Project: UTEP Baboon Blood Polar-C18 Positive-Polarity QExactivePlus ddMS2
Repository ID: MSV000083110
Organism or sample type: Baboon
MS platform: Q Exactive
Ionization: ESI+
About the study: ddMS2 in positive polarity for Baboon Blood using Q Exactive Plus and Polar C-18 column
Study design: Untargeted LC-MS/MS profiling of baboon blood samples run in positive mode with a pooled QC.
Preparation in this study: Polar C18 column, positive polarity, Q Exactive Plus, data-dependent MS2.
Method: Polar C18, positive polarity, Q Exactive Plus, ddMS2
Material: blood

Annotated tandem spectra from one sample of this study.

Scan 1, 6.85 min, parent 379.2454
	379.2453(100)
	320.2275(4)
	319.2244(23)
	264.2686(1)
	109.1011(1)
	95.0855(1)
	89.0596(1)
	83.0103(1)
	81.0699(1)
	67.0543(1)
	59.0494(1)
C20H36NaO5+; most likely C20H36O5 as [M+Na]+. No structure assigned. Estimated probability 0.98.
Ranked candidates for C20H36O5 [M+Na]+: 13-acetyloxy-12-hydroxyoctadec-9-enoic acid, CCCCCC(OC(C)=O)C(O)CC=CCCCCCCCC(=O)O: 0.07; CCCCCCCCCCCCC(OC(C)=O)C1(O)C(O)C=CC1O: 0.05; none of these: 0.88
Annotated peaks: 379.2453: C20H36NaO5+ precursor; 319.2244: C18H32NaO3+; 109.1011: C8H13+; 95.0855: C7H11+; 81.0699: C6H9+; 59.0494: C3H7O+

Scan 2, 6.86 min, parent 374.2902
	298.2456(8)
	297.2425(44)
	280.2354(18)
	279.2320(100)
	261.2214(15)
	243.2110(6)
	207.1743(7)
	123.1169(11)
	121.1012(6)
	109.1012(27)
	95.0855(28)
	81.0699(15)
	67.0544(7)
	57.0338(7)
C20H40NO5+; most likely C20H36O5 as [M+NH4]+. No structure assigned. Estimated probability 0.97.
Annotated peaks: 297.2425: C18H33O3+; 279.2320: C18H31O2+; 261.2214: C18H29O+; 243.2110: C18H27+; 123.1169: C9H15+; 121.1012: C9H13+; 109.1012: C8H13+; 95.0855: C7H11+; 81.0699: C6H9+; 67.0544: C5H7+; 57.0338: C3H5O+

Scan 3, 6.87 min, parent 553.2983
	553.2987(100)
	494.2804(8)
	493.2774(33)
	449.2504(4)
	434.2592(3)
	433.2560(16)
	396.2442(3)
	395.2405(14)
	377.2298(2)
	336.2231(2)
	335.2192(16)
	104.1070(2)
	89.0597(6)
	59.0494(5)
C27H46NaO10+; most likely C27H46O10 as [M+Na]+. No structure assigned. Estimated probability 0.99.
Annotated peaks: 553.2987: C27H46NaO10+ precursor; 493.2774: C25H42NaO8+; 449.2504: C23H38NaO7+; 433.2560: C23H38NaO6+; 395.2405: C20H36NaO6+; 377.2298: C20H34NaO5+; 335.2192: C18H32NaO4+; 89.0597: C4H9O2+; 59.0494: C3H7O+

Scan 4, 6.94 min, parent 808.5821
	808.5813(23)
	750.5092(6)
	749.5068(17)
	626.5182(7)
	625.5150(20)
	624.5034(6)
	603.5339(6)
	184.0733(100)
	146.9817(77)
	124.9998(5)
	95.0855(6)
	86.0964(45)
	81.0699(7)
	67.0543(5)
Best ion formula, uncertain: C44H84NNaO8P+. Estimated probability 0.52.
Annotated peaks: 808.5813: C44H84NNaO8P+ precursor; 749.5068: C41H75NaO8P+; 146.9817: C2H5NaO4P+; 95.0855: C7H11+; 86.0964: C5H12N+; 81.0699: C6H9+; 67.0543: C5H7+

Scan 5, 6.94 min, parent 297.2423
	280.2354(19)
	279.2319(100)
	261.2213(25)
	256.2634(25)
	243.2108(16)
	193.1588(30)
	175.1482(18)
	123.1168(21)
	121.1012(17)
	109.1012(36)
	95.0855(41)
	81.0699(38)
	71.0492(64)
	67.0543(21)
The ion is C18H33O3+. Estimated probability 1.00.
Annotated peaks: 279.2319: C18H31O2+; 261.2213: C18H29O+; 243.2108: C18H27+; 193.1588: C13H21O+; 123.1168: C9H15+; 121.1012: C9H13+; 109.1012: C8H13+; 95.0855: C7H11+; 81.0699: C6H9+; 71.0492: C4H7O+; 67.0543: C5H7+

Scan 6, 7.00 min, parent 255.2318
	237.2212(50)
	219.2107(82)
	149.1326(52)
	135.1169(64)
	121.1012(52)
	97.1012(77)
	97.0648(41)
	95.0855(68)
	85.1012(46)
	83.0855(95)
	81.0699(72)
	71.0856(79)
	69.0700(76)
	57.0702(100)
The ion is C16H31O2+. Estimated probability 1.00.
Annotated peaks: 237.2212: C16H29O+; 219.2107: C16H27+; 135.1169: C10H15+; 121.1012: C9H13+; 97.1012: C7H13+; 97.0648: C6H9O+; 95.0855: C7H11+; 85.1012: C6H13+; 83.0855: C6H11+; 81.0699: C6H9+; 71.0856: C5H11+; 69.0700: C5H9+; 57.0702: C4H9+

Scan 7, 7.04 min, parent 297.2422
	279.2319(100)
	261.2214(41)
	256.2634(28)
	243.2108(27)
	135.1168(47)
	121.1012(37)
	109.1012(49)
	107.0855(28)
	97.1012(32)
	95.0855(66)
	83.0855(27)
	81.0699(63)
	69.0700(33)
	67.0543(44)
The ion is C18H33O3+. Estimated probability 1.00.
Annotated peaks: 279.2319: C18H31O2+; 261.2214: C18H29O+; 243.2108: C18H27+; 135.1168: C10H15+; 121.1012: C9H13+; 109.1012: C8H13+; 107.0855: C8H11+; 97.1012: C7H13+; 95.0855: C7H11+; 83.0855: C6H11+; 81.0699: C6H9+; 69.0700: C5H9+; 67.0543: C5H7+

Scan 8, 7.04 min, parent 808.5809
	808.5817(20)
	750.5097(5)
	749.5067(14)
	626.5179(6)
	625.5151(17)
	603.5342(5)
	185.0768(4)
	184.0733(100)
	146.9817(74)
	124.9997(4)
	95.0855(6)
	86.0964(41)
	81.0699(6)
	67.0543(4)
Best ion formula, uncertain: C44H84NNaO8P+. Estimated probability 0.52.
Annotated peaks: 808.5817: C44H84NNaO8P+ precursor; 749.5067: C41H75NaO8P+; 146.9817: C2H5NaO4P+; 95.0855: C7H11+; 86.0964: C5H12N+; 81.0699: C6H9+; 67.0543: C5H7+

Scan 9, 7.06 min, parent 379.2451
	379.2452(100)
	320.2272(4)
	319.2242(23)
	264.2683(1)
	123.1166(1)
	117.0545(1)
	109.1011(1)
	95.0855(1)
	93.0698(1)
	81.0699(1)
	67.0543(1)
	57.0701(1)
C20H36NaO5+; most likely C20H36O5 as [M+Na]+. No structure assigned. Estimated probability 0.98.
Ranked candidates for C20H36O5 [M+Na]+: 13-acetyloxy-12-hydroxyoctadec-9-enoic acid, CCCCCC(OC(C)=O)C(O)CC=CCCCCCCCC(=O)O: 0.07; CCCCCCCCCCCCC(OC(C)=O)C1(O)C(O)C=CC1O: 0.05; none of these: 0.88
Annotated peaks: 379.2452: C20H36NaO5+ precursor; 319.2242: C18H32NaO3+; 95.0855: C7H11+; 81.0699: C6H9+

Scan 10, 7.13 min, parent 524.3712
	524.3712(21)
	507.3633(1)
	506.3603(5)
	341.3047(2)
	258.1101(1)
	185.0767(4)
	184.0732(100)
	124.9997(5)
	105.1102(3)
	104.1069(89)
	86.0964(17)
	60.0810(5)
Fragments are those of a lysophosphatidylcholine. Mass fits LPC 18:0, C26H54NO7P, as [M+H]+.
Annotated peaks: 524.3712: C26H55NO7P+ precursor; 506.3603: C26H53NO6P+; 184.0732: C5H15NO4P+; 124.9997: C2H6O4P+; 104.1069: C5H14NO+; 86.0964: C5H12N+; 60.0810: C3H10N+

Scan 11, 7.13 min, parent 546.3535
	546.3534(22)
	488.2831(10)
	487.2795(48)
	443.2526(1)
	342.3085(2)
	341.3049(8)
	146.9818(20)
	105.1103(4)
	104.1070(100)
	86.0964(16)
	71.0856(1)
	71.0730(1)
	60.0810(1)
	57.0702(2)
The ion is C26H54NNaO7P+. Estimated probability 1.00.
Annotated peaks: 546.3534: C26H54NNaO7P+ precursor; 487.2795: C23H45NaO7P+; 341.3049: C21H41O3+; 146.9818: C2H5NaO4P+; 104.1070: C5H14NO+; 86.0964: C5H12N+

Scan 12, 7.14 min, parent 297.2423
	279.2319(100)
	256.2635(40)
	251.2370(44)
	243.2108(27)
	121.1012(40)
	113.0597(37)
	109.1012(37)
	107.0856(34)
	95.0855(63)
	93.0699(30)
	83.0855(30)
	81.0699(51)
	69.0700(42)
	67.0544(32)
The ion is C18H33O3+. Estimated probability 0.99.
Annotated peaks: 279.2319: C18H31O2+; 251.2370: C17H31O+; 243.2108: C18H27+; 121.1012: C9H13+; 113.0597: C6H9O2+; 109.1012: C8H13+; 107.0856: C8H11+; 95.0855: C7H11+; 93.0699: C7H9+; 83.0855: C6H11+; 81.0699: C6H9+; 69.0700: C5H9+; 67.0544: C5H7+

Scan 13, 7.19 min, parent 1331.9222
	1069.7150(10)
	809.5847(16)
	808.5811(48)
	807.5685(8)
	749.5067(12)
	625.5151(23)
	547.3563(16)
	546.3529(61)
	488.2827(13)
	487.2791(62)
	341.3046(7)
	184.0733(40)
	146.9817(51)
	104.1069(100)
Not annotated.

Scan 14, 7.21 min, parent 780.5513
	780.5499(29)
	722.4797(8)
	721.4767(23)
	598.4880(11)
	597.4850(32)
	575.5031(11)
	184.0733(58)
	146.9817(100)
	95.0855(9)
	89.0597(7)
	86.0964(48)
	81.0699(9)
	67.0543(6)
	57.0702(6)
C42H80NNaO8P+; most likely C42H80NO8P as [M+Na]+. No structure assigned. Estimated probability 0.96.
Annotated peaks: 780.5499: C42H80NNaO8P+ precursor; 721.4767: C39H71NaO8P+; 146.9817: C2H5NaO4P+; 95.0855: C7H11+; 86.0964: C5H12N+; 81.0699: C6H9+; 67.0543: C5H7+; 57.0702: C4H9+

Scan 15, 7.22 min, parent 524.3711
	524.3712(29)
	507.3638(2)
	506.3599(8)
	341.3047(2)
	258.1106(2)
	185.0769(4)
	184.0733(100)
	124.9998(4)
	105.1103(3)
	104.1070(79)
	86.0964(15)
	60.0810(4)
lysophosphatidylcholine; LPC 18:0; C26H54NO7P; [M+H]+. Branching and the place of the chain on the backbone are not determined.
Annotated peaks: 524.3712: C26H55NO7P+ precursor; 506.3599: C26H53NO6P+; 184.0733: C5H15NO4P+; 124.9998: C2H6O4P+; 104.1070: C5H14NO+; 86.0964: C5H12N+; 60.0810: C3H10N+

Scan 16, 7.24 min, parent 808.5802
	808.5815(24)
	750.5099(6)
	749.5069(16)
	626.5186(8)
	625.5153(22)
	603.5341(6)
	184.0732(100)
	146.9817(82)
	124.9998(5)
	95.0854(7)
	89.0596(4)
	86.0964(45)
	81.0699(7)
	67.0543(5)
Best ion formula, uncertain: C44H84NNaO8P+. Estimated probability 0.52.
Annotated peaks: 808.5815: C44H84NNaO8P+ precursor; 749.5069: C41H75NaO8P+; 146.9817: C2H5NaO4P+; 95.0854: C7H11+; 86.0964: C5H12N+; 81.0699: C6H9+; 67.0543: C5H7+

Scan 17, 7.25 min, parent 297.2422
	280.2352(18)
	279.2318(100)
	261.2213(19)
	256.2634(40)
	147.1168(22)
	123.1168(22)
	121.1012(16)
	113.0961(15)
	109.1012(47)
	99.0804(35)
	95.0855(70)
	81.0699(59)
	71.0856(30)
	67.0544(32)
The ion is C18H33O3+. Estimated probability 1.00.
Annotated peaks: 279.2318: C18H31O2+; 261.2213: C18H29O+; 147.1168: C11H15+; 123.1168: C9H15+; 121.1012: C9H13+; 113.0961: C7H13O+; 109.1012: C8H13+; 99.0804: C6H11O+; 95.0855: C7H11+; 81.0699: C6H9+; 71.0856: C5H11+; 67.0544: C5H7+

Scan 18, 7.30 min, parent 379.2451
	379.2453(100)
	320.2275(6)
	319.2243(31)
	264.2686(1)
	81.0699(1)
C20H36NaO5+; most likely C20H36O5 as [M+Na]+. No structure assigned. Estimated probability 0.98.
Ranked candidates for C20H36O5 [M+Na]+: 13-acetyloxy-12-hydroxyoctadec-9-enoic acid, CCCCCC(OC(C)=O)C(O)CC=CCCCCCCCC(=O)O: 0.07; CCCCCCCCCCCCC(OC(C)=O)C1(O)C(O)C=CC1O: 0.05; none of these: 0.88
Annotated peaks: 379.2453: C20H36NaO5+ precursor; 319.2243: C18H32NaO3+

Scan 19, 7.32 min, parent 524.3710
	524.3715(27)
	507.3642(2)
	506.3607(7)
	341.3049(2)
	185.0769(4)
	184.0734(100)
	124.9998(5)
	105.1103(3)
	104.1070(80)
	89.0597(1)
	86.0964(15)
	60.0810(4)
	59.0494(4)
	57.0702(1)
[M+H]+ of LPC 18:0, C26H54NO7P (rule-based lipid annotation).
Annotated peaks: 524.3715: C26H55NO7P+ precursor; 506.3607: C26H53NO6P+; 184.0734: C5H15NO4P+; 124.9998: C2H6O4P+; 104.1070: C5H14NO+; 86.0964: C5H12N+; 60.0810: C3H10N+

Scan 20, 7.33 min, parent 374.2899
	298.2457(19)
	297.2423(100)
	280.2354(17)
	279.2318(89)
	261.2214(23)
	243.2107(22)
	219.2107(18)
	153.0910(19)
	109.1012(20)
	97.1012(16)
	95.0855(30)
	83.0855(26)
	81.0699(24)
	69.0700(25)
C20H40NO5+; most likely C20H36O5 as [M+NH4]+. No structure assigned. Estimated probability 0.99.
Annotated peaks: 297.2423: C18H33O3+; 279.2318: C18H31O2+; 261.2214: C18H29O+; 243.2107: C18H27+; 153.0910: C9H13O2+; 109.1012: C8H13+; 97.1012: C7H13+; 95.0855: C7H11+; 83.0855: C6H11+; 81.0699: C6H9+; 69.0700: C5H9+

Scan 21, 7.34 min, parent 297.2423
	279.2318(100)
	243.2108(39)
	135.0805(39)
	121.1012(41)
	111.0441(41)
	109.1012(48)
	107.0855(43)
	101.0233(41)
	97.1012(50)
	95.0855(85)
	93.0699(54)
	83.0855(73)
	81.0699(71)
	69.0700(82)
The ion is C18H33O3+. Estimated probability 1.00.
Annotated peaks: 279.2318: C18H31O2+; 243.2108: C18H27+; 135.0805: C9H11O+; 121.1012: C9H13+; 111.0441: C6H7O2+; 109.1012: C8H13+; 107.0855: C8H11+; 101.0233: C4H5O3+; 97.1012: C7H13+; 95.0855: C7H11+; 93.0699: C7H9+; 83.0855: C6H11+; 81.0699: C6H9+; 69.0700: C5H9+

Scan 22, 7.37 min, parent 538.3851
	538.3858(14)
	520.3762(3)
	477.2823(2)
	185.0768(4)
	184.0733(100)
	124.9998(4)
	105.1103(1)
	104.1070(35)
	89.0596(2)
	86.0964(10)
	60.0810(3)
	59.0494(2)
Lipid: LPC 19:0 (C27H56NO7P, [M+H]+). Branching and the place of the chain on the backbone are not determined.
Annotated peaks: 538.3858: C27H57NO7P+ precursor; 184.0733: C5H15NO4P+; 104.1070: C5H14NO+; 86.0964: C5H12N+

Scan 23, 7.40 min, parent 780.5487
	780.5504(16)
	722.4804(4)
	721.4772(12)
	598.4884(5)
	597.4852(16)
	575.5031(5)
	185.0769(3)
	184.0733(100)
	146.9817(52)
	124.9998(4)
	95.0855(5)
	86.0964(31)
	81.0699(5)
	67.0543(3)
The ion is C42H80NNaO8P+. Estimated probability 0.99.
Annotated peaks: 780.5504: C42H80NNaO8P+ precursor; 721.4772: C39H71NaO8P+; 146.9817: C2H5NaO4P+; 95.0855: C7H11+; 86.0964: C5H12N+; 81.0699: C6H9+

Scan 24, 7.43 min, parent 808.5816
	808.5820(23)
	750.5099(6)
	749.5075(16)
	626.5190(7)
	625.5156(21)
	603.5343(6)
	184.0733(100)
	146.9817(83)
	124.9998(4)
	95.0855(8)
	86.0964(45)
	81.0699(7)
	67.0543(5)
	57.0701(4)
Best ion formula, uncertain: C44H84NNaO8P+. Estimated probability 0.52.
Annotated peaks: 808.5820: C44H84NNaO8P+ precursor; 749.5075: C41H75NaO8P+; 146.9817: C2H5NaO4P+; 95.0855: C7H11+; 86.0964: C5H12N+; 81.0699: C6H9+; 67.0543: C5H7+; 57.0701: C4H9+

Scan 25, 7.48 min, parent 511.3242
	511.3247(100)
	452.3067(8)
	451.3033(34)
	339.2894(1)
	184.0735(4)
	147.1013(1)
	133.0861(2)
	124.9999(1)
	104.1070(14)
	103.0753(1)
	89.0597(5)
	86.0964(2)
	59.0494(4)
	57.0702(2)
C26H48NaO8+; most likely C26H48O8 as [M+Na]+. No structure assigned. Estimated probability 0.95.
Ranked candidates for C26H48O8 [M+Na]+: CCCCCCCCCCCCCC(CCC(CC(=O)OC(CO)CO)OC(C)=O)OC(C)=O: 0.08; CC(=O)OC(CCCCCCCCCCCCCC(C)OC1OC(C)C(O)CC1O)CC(=O)O (in silico): 0.03; none of these: 0.89
Annotated peaks: 511.3247: C26H48NaO8+ precursor; 451.3033: C24H44NaO6+; 184.0735: C9H12O4+•; 133.0861: C6H13O3+; 103.0753: C5H11O2+; 89.0597: C4H9O2+; 59.0494: C3H7O+; 57.0702: C4H9+

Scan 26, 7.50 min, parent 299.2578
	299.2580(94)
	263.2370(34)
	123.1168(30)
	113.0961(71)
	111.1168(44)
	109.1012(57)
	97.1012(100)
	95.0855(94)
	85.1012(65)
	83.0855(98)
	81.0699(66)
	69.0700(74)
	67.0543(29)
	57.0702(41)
The ion is C18H35O3+. Estimated probability 1.00.
Annotated peaks: 299.2580: C18H35O3+ precursor; 263.2370: C18H31O+; 123.1168: C9H15+; 113.0961: C7H13O+; 111.1168: C8H15+; 109.1012: C8H13+; 97.1012: C7H13+; 95.0855: C7H11+; 85.1012: C6H13+; 83.0855: C6H11+; 81.0699: C6H9+; 69.0700: C5H9+; 67.0543: C5H7+; 57.0702: C4H9+

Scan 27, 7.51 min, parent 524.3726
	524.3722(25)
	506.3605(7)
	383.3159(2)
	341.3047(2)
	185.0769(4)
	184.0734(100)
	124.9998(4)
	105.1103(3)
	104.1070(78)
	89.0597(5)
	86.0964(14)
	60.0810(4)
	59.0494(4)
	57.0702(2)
Fragments are those of a lysophosphatidylcholine. Mass fits LPC 18:0, C26H54NO7P, as [M+H]+. The spectrum gives chain length, not branching or attachment site.
Annotated peaks: 524.3722: C26H55NO7P+ precursor; 506.3605: C26H53NO6P+; 184.0734: C5H15NO4P+; 124.9998: C2H6O4P+; 104.1070: C5H14NO+; 86.0964: C5H12N+; 60.0810: C3H10N+; 59.0494: C3H7O+

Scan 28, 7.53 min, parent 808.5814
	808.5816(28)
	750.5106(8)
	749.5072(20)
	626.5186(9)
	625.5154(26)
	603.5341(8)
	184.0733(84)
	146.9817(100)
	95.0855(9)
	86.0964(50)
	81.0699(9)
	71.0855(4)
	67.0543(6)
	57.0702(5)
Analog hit: PC 34:1 | [M+Na]+ | delta +26.0157 | +C2H2. Formula C44H84NO8P, [M+Na]+. The scaffold is a hypothesis.
Annotated peaks: 808.5816: C44H84NNaO8P+ precursor; 749.5072: C41H75NaO8P+; 146.9817: C2H5NaO4P+; 95.0855: C7H11+; 86.0964: C5H12N+; 81.0699: C6H9+; 71.0855: C5H11+

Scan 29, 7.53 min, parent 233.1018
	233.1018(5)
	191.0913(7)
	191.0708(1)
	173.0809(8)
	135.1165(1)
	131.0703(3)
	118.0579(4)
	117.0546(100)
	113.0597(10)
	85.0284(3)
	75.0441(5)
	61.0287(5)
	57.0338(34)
The ion is C10H17O6+. Estimated probability 1.00.
Annotated peaks: 233.1018: C10H17O6+ precursor; 191.0913: C8H15O5+; 173.0809: C8H13O4+; 117.0546: C5H9O3+; 113.0597: C6H9O2+; 75.0441: C3H7O2+; 61.0287: C2H5O2+; 57.0338: C3H5O+

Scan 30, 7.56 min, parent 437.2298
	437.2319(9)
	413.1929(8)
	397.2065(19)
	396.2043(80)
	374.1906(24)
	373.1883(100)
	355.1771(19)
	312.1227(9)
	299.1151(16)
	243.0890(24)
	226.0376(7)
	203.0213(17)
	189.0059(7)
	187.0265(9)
Unassigned.

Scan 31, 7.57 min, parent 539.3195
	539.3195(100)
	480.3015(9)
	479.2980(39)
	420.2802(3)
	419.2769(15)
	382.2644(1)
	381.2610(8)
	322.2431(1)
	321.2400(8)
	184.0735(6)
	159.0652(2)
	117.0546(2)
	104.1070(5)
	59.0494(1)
C27H48NaO9+; most likely C27H48O9 as [M+Na]+. No structure assigned. Estimated probability 0.99.
Annotated peaks: 539.3195: C27H48NaO9+ precursor; 479.2980: C25H44NaO7+; 419.2769: C23H40NaO5+; 381.2610: C20H38NaO5+; 321.2400: C18H34NaO3+; 184.0735: C9H12O4+•; 159.0652: C7H11O4+; 117.0546: C5H9O3+

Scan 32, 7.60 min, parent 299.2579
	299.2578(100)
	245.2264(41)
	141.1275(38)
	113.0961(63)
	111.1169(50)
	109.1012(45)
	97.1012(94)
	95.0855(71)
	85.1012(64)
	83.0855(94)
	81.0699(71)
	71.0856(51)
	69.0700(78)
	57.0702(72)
The ion is C18H35O3+. Estimated probability 1.00.
Annotated peaks: 299.2578: C18H35O3+ precursor; 245.2264: C18H29+; 141.1275: C9H17O+; 113.0961: C7H13O+; 111.1169: C8H15+; 109.1012: C8H13+; 97.1012: C7H13+; 95.0855: C7H11+; 85.1012: C6H13+; 83.0855: C6H11+; 81.0699: C6H9+; 71.0856: C5H11+; 69.0700: C5H9+; 57.0702: C4H9+

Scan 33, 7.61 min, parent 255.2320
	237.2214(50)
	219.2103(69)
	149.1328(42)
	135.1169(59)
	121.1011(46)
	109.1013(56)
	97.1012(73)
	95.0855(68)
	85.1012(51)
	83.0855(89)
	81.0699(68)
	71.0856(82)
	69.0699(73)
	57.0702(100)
The ion is C16H31O2+. Estimated probability 1.00.
Annotated peaks: 237.2214: C16H29O+; 219.2103: C16H27+; 135.1169: C10H15+; 121.1011: C9H13+; 109.1013: C8H13+; 97.1012: C7H13+; 95.0855: C7H11+; 85.1012: C6H13+; 83.0855: C6H11+; 81.0699: C6H9+; 71.0856: C5H11+; 69.0699: C5H9+; 57.0702: C4H9+
